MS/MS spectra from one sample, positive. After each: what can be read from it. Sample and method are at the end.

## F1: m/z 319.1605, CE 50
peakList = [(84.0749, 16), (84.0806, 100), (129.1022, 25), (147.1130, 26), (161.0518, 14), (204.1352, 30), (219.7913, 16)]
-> Likely formula C12H22N4O6 ([M+H]+, ion C12H23N4O6+). RT = 14.2 min.
Ranked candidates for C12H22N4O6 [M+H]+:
- aspartylglycyllysine, NCCCCC(NC(=O)CNC(=O)C(N)CC(=O)O)C(=O)O 5%
- Asp-Lys-Gly, NCCCCC(NC(=O)C(N)CC(=O)O)C(=O)NCC(=O)O 4%
- Lys-Gly-Asp, NCCCCC(N)C(=O)NCC(=O)NC(CC(=O)O)C(=O)O 4%
- other 87%
Peak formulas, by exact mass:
- 84.0806 = C5H10N+
- 129.1022 = C6H13N2O+
- 147.1130 = C6H15N2O2+

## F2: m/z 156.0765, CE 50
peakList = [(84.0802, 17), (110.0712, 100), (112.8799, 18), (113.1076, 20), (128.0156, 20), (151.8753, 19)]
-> Likely formula C6H9N3O2 ([M+H]+, ion C6H10N3O2+). RT = 13.9 min.
Ranked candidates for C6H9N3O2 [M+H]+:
- histidine, NC(Cc1c[nH]cn1)C(=O)O 34%
- other 66%
Peak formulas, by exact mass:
- 84.0802 = C5H10N+ (CN2O2 lost)
- 110.0712 = C5H8N3+ (CH2O2 lost)

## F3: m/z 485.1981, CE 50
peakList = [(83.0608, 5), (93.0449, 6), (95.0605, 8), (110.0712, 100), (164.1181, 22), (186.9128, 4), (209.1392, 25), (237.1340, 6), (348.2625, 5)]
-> Likely formula C19H28N6O9 ([M+H]+, ion C19H29N6O9+). Class: Polypeptides. RT = 13.4 min.
Ranked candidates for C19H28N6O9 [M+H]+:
- CC(C)C(NC(=O)C(N)Cc1cnc[nH]1)C(=O)NC(CC(=O)O)C(=O)NC(CC(=O)O)C(=O)O (in silico) 14%
- other 86%
Peak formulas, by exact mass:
- 83.0608 = C4H7N2+
- 93.0449 = C5H5N2+
- 95.0605 = C5H7N2+
- 110.0712 = C5H8N3+
- 164.1181 = C9H14N3+
- 209.1392 = C10H17N4O+
- 237.1340 = C11H17N4O2+

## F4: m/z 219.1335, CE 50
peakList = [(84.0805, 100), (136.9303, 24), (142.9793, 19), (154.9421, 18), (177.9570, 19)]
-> Ion formula C9H19N2O4+; adduct and structure open. Class: Carboxylic acids and derivatives. RT = 12.9 min.
Peak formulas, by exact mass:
- 84.0805 = C5H10N+

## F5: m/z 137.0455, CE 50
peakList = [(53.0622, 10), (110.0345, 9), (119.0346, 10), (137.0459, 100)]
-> Ion formula C5H5N4O+; adduct and structure open. Possibly formed in the source. RT = 13.6 min.
Peak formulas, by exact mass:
- 110.0345 = C4H4N3O+ (HCN lost)
- 119.0346 = C5H3N4+ (H2O lost)
- 137.0459 = C5H5N4O+ precursor

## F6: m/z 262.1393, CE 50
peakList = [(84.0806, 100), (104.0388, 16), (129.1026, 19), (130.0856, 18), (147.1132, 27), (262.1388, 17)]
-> Likely formula C10H19N3O5 ([M+H]+, ion C10H20N3O5+). Class: Carboxylic acids and derivatives. RT = 13.6 min.
Ranked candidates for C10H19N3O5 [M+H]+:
- Aspartylysine, NCCCCC(NC(=O)CC(N)C(=O)O)C(=O)O 48%
- Alpha-Aspartyl-lysine, NCCCCC(NC(=O)C(N)CC(=O)O)C(=O)O 3%
- other 49%
Peak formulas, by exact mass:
- 84.0806 = C5H10N+
- 129.1026 = C6H13N2O+
- 130.0856 = C6H12NO2+
- 147.1132 = C6H15N2O2+
- 262.1388 = C10H20N3O5+ precursor

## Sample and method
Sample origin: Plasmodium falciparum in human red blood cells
MS platform: Thermo Orbitrap Exploris 240
Run details: time: 8 h; health: infected; strain: PfD7-GFP; treatment: vehicle (DMSO); material: red blood cells; chromatography: HILIC; Atlantis Premier BEH Z-HILIC (100 x 2.1mm, 1.7um)
Data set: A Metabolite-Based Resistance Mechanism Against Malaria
